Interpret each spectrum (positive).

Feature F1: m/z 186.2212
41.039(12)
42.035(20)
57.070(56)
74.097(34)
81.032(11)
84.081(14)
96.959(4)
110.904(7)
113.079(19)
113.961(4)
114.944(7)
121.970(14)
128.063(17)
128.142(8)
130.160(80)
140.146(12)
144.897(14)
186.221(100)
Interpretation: Composition C12H28N+; not identified further. (p = 0.99).
Assigned peaks: 41.039 = C3H5+; 57.070 = C4H9+; 128.142 = C8H18N+ (loss of C4H10); 130.160 = C8H20N+ (loss of C4H8); 186.221 = precursor

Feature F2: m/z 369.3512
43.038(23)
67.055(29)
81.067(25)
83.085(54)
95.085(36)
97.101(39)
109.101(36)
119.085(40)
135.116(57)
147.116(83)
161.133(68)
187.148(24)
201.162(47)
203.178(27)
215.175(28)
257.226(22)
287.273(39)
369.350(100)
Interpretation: Composition C27H45+; not identified further. Likely class: Steroids and steroid derivatives. (p = 1.00).
Possible structures for C27H46O [M+H-H2O]+ (probability): Cholesterol, CC(C)CCCC(C)C1CCC2C3CC=C4CC(O)CCC4(C)C3CCC12C (0.22); 5alpha-cholest-7-en-3beta-ol, CC(C)CCCC(C)C1CCC2C3=CCC4CC(O)CCC4(C)C3CCC21C (0.05); CC(C)CCCC(C)C1CCC2C3C(O)CC4=CCCCC4(C)C3CCC12C (0.05); CC(C)CCCC(C)C1CCC2(C)C1CCC1C2CC=C2CC(O)CCC21C (0.03); something else (0.65)
Assigned peaks: 83.085 = C6H11+; 95.085 = C7H11+; 97.101 = C7H13+; 109.101 = C8H13+; 119.085 = C9H11+; 135.116 = C10H15+; 147.116 = C11H15+; 161.133 = C12H17+; 187.148 = C14H19+; 257.226 = C19H29+; 287.273 = C21H35+ (loss of C6H10); 369.350 = precursor

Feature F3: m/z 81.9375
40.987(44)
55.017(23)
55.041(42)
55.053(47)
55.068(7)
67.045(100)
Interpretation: Unassigned.

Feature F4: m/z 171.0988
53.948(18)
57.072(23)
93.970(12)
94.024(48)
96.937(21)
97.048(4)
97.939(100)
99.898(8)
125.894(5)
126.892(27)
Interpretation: Unassigned.

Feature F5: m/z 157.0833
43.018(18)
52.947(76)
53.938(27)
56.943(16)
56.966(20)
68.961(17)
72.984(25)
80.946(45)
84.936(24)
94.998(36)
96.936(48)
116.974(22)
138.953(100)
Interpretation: Unassigned.

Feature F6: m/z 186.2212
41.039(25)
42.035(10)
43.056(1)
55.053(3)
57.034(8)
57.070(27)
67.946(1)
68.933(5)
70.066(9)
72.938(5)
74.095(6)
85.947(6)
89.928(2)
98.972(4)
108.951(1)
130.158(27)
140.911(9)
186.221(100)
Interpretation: Composition C12H28N+; not identified further. Likely class: Organonitrogen compounds. (p = 0.98).
Assigned peaks: 41.039 = C3H5+; 55.053 = C4H7+; 57.070 = C4H9+; 130.158 = C8H20N+ (loss of C4H8); 186.221 = precursor

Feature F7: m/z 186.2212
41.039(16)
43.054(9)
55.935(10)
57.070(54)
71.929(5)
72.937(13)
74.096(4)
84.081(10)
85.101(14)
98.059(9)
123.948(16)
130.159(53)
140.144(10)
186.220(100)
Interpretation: Composition C12H28N+; not identified further. Likely class: Organonitrogen compounds. (p = 1.00).
Assigned peaks: 41.039 = C3H5+; 43.054 = C3H7+; 57.070 = C4H9+; 74.096 = C4H12N+; 85.101 = C6H13+; 130.159 = C8H20N+ (loss of C4H8); 186.220 = precursor

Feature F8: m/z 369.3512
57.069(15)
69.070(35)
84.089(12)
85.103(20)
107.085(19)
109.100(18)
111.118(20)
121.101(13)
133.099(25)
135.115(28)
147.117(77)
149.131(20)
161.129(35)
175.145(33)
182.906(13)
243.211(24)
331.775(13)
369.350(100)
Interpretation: Composition C27H45+; not identified further. Likely class: Steroids and steroid derivatives. (p = 0.99).
Assigned peaks: 57.069 = C4H9+; 69.070 = C5H9+; 107.085 = C8H11+; 109.100 = C8H13+; 121.101 = C9H13+; 147.117 = C11H15+; 243.211 = C18H27+; 369.350 = precursor

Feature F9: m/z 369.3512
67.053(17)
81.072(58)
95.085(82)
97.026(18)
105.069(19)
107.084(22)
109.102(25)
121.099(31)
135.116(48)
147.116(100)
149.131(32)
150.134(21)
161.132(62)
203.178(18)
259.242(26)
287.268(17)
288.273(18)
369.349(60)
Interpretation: Composition C27H45+; not identified further. Likely class: Steroids and steroid derivatives. (p = 1.00).
Possible structures for C27H46O [M+H-H2O]+ (probability): Cholesterol, CC(C)CCCC(C)C1CCC2C3CC=C4CC(O)CCC4(C)C3CCC12C (0.22); 5alpha-cholest-7-en-3beta-ol, CC(C)CCCC(C)C1CCC2C3=CCC4CC(O)CCC4(C)C3CCC21C (0.06); CC(C)CCCC(C)C1C(O)CC2C3CC=C4CCCCC4(C)C3CCC21C (0.06); something else (0.66)
Assigned peaks: 67.053 = C5H7+; 95.085 = C7H11+; 105.069 = C8H9+; 109.102 = C8H13+; 135.116 = C10H15+; 147.116 = C11H15+; 161.132 = C12H17+; 259.242 = C19H31+; 369.349 = precursor

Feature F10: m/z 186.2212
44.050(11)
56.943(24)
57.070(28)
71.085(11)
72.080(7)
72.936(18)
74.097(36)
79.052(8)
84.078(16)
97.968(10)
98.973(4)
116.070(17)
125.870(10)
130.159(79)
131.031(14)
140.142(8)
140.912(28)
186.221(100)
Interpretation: Composition C12H28N+; not identified further. Likely class: Organonitrogen compounds. (p = 0.98).
Assigned peaks: 44.050 = C2H6N+; 57.070 = C4H9+; 71.085 = C5H11+; 72.080 = C4H10N+; 74.097 = C4H12N+; 130.159 = C8H20N+ (loss of C4H8); 186.221 = precursor

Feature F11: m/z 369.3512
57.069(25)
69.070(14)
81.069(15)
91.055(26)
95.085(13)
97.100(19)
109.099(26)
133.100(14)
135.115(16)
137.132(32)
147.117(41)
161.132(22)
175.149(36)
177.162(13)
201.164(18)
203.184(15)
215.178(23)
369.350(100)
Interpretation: Composition C27H45+; not identified further. (p = 1.00).
Possible structures for C27H46O [M+H-H2O]+ (probability): Cholesterol, CC(C)CCCC(C)C1CCC2C3CC=C4CC(O)CCC4(C)C3CCC12C (0.10); 5alpha-cholest-7-en-3beta-ol, CC(C)CCCC(C)C1CCC2C3=CCC4CC(O)CCC4(C)C3CCC21C (0.08); CC(C)CCCC(C)C1CCC2C3CC(O)C45CC4CCC5(C)C3CCC12C (0.05); something else (0.77)
Assigned peaks: 57.069 = C4H9+; 69.070 = C5H9+; 81.069 = C6H9+; 95.085 = C7H11+; 97.100 = C7H13+; 137.132 = C10H17+; 147.117 = C11H15+; 161.132 = C12H17+; 177.162 = C13H21+; 201.164 = C15H21+; 215.178 = C16H23+; 369.350 = precursor

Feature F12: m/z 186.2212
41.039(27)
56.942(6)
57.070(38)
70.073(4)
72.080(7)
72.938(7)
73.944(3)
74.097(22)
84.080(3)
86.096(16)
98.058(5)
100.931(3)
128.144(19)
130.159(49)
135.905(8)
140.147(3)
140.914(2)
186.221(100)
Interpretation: Composition C12H28N+; not identified further. Likely class: Organonitrogen compounds. (p = 1.00).
Assigned peaks: 41.039 = C3H5+; 57.070 = C4H9+; 72.080 = C4H10N+; 74.097 = C4H12N+; 86.096 = C5H12N+; 128.144 = C8H18N+ (loss of C4H10); 130.159 = C8H20N+ (loss of C4H8); 186.221 = precursor

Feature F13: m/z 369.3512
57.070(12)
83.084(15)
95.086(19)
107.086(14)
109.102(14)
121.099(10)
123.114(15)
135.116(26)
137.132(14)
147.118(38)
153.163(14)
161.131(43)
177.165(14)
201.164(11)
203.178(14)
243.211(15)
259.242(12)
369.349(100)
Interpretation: Composition C27H45+; not identified further. Likely class: Steroids and steroid derivatives. (p = 0.99).
Possible structures for C27H46O [M+H-H2O]+ (probability): Cholesterol, CC(C)CCCC(C)C1CCC2C3CC=C4CC(O)CCC4(C)C3CCC12C (0.26); 5alpha-cholest-7-en-3beta-ol, CC(C)CCCC(C)C1CCC2C3=CCC4CC(O)CCC4(C)C3CCC21C (0.14); CC(C)CCCC(C)C1CCC2C3C(O)CC4=CCCCC4(C)C3CCC12C (0.06); CC(C)CCCC(C)C1CCC2(C)C1CCC1C2CC=C2CC(O)CCC21C (0.04); something else (0.50)
Assigned peaks: 57.070 = C4H9+; 95.086 = C7H11+; 107.086 = C8H11+; 109.102 = C8H13+; 135.116 = C10H15+; 137.132 = C10H17+; 153.163 = C11H21+; 161.131 = C12H17+; 201.164 = C15H21+; 243.211 = C18H27+; 259.242 = C19H31+; 369.349 = precursor

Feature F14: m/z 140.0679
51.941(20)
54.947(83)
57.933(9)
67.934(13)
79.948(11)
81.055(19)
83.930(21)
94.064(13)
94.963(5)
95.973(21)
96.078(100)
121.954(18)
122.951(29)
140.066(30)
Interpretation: No annotation.

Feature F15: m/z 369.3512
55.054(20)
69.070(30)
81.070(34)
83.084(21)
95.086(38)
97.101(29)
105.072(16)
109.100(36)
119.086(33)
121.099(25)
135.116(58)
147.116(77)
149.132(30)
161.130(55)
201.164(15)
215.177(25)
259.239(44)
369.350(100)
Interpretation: Composition C27H45+; not identified further. (p = 1.00).
Assigned peaks: 55.054 = C4H7+; 69.070 = C5H9+; 81.070 = C6H9+; 95.086 = C7H11+; 97.101 = C7H13+; 109.100 = C8H13+; 135.116 = C10H15+; 147.116 = C11H15+; 149.132 = C11H17+; 201.164 = C15H21+; 369.350 = precursor

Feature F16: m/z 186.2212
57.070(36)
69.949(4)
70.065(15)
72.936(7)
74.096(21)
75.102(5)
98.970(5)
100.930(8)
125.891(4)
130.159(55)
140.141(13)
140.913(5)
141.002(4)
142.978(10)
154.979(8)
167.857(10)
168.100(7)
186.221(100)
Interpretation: Composition C12H28N+; not identified further. Likely class: Organonitrogen compounds. (p = 0.99).
Assigned peaks: 57.070 = C4H9+; 74.096 = C4H12N+; 130.159 = C8H20N+ (loss of C4H8); 186.221 = precursor

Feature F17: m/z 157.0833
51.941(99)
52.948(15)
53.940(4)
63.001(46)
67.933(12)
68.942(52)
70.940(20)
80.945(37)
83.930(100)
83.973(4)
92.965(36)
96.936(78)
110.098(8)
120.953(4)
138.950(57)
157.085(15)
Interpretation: Unassigned.

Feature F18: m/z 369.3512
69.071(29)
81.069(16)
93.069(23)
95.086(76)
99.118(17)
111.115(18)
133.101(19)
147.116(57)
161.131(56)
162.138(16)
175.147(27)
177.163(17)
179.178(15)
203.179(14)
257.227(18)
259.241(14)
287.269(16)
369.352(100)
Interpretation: Composition C27H45+; not identified further. Likely class: Steroids and steroid derivatives. (p = 0.99).
Possible structures for C27H46O [M+H-H2O]+ (probability): Cholesterol, CC(C)CCCC(C)C1CCC2C3CC=C4CC(O)CCC4(C)C3CCC12C (0.11); 5alpha-cholest-7-en-3beta-ol, CC(C)CCCC(C)C1CCC2C3=CCC4CC(O)CCC4(C)C3CCC21C (0.05); CC(C)CCCC(C)C1CCC2C3CC(O)C45CC4CCC5(C)C3CCC12C (0.04); something else (0.80)
Assigned peaks: 69.071 = C5H9+; 81.069 = C6H9+; 95.086 = C7H11+; 133.101 = C10H13+; 147.116 = C11H15+; 175.147 = C13H19+; 177.163 = C13H21+; 179.178 = C13H23+; 203.179 = C15H23+; 257.227 = C19H29+; 259.241 = C19H31+; 369.352 = precursor

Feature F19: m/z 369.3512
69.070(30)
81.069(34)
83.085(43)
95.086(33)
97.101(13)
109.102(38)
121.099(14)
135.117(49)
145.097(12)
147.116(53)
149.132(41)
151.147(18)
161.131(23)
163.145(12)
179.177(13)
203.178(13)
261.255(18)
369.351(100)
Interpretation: Composition C27H45+; not identified further. Likely class: Steroids and steroid derivatives. (p = 1.00).
Assigned peaks: 69.070 = C5H9+; 81.069 = C6H9+; 83.085 = C6H11+; 95.086 = C7H11+; 97.101 = C7H13+; 109.102 = C8H13+; 135.117 = C10H15+; 147.116 = C11H15+; 149.132 = C11H17+; 151.147 = C11H19+; 161.131 = C12H17+; 203.178 = C15H23+; 369.351 = precursor

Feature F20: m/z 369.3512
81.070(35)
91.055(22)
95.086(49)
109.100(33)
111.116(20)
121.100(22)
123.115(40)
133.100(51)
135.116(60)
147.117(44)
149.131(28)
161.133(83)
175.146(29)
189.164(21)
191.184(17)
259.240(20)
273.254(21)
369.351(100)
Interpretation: Composition C27H45+; not identified further. Likely class: Steroids and steroid derivatives. (p = 1.00).
Possible structures for C27H46O [M+H-H2O]+ (probability): Cholesterol, CC(C)CCCC(C)C1CCC2C3CC=C4CC(O)CCC4(C)C3CCC12C (0.13); CC(C)CCCC(C)C1CCC2C3CC(O)C45CC4CCC5(C)C3CCC12C (0.11); CC(C)CCCC(C)C1CCC2C3C(CCC12C)C1(C)CCC(O)CC12CC32 (0.09); something else (0.67)
Assigned peaks: 81.070 = C6H9+; 91.055 = C7H7+; 95.086 = C7H11+; 109.100 = C8H13+; 121.100 = C9H13+; 133.100 = C10H13+; 135.116 = C10H15+; 147.117 = C11H15+; 161.133 = C12H17+; 189.164 = C14H21+; 259.240 = C19H31+; 369.351 = precursor

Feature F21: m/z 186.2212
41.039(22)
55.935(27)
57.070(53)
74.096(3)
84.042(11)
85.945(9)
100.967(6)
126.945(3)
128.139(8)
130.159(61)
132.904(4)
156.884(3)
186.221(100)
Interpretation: Composition C12H28N+; not identified further. Likely class: Organonitrogen compounds. (p = 1.00).
Assigned peaks: 41.039 = C3H5+; 57.070 = C4H9+; 74.096 = C4H12N+; 130.159 = C8H20N+ (loss of C4H8); 186.221 = precursor

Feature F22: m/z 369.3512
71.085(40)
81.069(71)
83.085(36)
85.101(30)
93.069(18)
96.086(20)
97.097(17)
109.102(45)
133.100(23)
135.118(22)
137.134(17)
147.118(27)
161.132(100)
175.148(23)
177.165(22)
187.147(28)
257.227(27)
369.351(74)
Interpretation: Composition C27H45+; not identified further. Likely class: Steroids and steroid derivatives. (p = 0.99).
Possible structures (probability): CC(C)CCCC(C)C1CCC2C3C=CC4=CCCCC4(C)C3CCC12C as [M+H]+ (0.14); Cholesterol, CC(C)CCCC(C)C1CCC2C3CC=C4CC(O)CCC4(C)C3CCC12C as [M+H-H2O]+ (0.11); CC(C)CCCC(C)C1CCC2C3CC(O)C4=CCCCC4(C)C3CCC12C as [M+H-H2O]+ (0.05); CC(C)CCCC(C)C1CCC2C3C=CC45CC4CCC5(C)C3CCC12C as [M+H]+ (0.04); something else (0.66)
Assigned peaks: 71.085 = C5H11+; 81.069 = C6H9+; 83.085 = C6H11+; 85.101 = C6H13+; 93.069 = C7H9+; 133.100 = C10H13+; 161.132 = C12H17+; 175.148 = C13H19+; 187.147 = C14H19+; 369.351 = precursor

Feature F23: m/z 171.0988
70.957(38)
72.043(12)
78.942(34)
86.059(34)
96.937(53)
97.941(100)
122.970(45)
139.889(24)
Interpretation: No annotation.

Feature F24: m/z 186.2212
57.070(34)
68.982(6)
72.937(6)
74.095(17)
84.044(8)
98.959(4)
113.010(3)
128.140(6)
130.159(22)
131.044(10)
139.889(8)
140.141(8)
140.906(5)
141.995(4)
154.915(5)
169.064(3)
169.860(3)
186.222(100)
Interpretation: Composition C12H28N+; not identified further. Likely class: Organonitrogen compounds. (p = 0.99).
Assigned peaks: 57.070 = C4H9+; 74.095 = C4H12N+; 130.159 = C8H20N+ (loss of C4H8); 186.222 = precursor

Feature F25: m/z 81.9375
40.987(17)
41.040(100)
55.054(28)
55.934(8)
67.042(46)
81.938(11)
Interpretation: Unassigned.

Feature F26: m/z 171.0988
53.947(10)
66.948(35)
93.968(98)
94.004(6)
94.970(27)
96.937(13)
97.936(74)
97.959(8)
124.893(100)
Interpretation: Unassigned.

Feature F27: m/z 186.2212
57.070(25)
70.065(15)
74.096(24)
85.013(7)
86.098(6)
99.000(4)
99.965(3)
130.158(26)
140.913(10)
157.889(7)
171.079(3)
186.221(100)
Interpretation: Composition C12H28N+; not identified further. (p = 1.00).
Assigned peaks: 57.070 = C4H9+; 74.096 = C4H12N+; 130.158 = C8H20N+ (loss of C4H8); 186.221 = precursor

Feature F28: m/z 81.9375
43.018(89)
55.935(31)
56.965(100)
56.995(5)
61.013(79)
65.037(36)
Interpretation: Unknown.

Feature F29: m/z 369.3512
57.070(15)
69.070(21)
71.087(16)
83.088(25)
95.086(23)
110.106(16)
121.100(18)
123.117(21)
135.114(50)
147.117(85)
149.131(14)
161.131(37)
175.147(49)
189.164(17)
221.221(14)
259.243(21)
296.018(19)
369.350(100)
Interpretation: Composition C27H45+; not identified further. (p = 1.00).
Possible structures (probability): Cholesterol, CC(C)CCCC(C)C1CCC2C3CC=C4CC(O)CCC4(C)C3CCC12C as [M+H-H2O]+ (0.22); CC(C)CCCC(C)C1CCC2C3CC(O)C4=CCCCC4(C)C3CCC12C as [M+H-H2O]+ (0.05); 9,10-seco-5,7,10(19)-cholestatriene, C=C1CCCCC1=CC=C1CCCC2(C)C1CCC2C(C)CCCC(C)C as [M+H]+ (0.04); CC(C)=CCCC(C)C1CCC2C3CC=C4CCCCC4(C)C3CCC12C as [M+H]+ (0.03); something else (0.66)
Assigned peaks: 57.070 = C4H9+; 69.070 = C5H9+; 121.100 = C9H13+; 123.117 = C9H15+; 147.117 = C11H15+; 149.131 = C11H17+; 175.147 = C13H19+; 189.164 = C14H21+; 369.350 = precursor

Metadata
Source: Homo sapiens
Instrument: 6545 Q-TOF LC/MS
Study: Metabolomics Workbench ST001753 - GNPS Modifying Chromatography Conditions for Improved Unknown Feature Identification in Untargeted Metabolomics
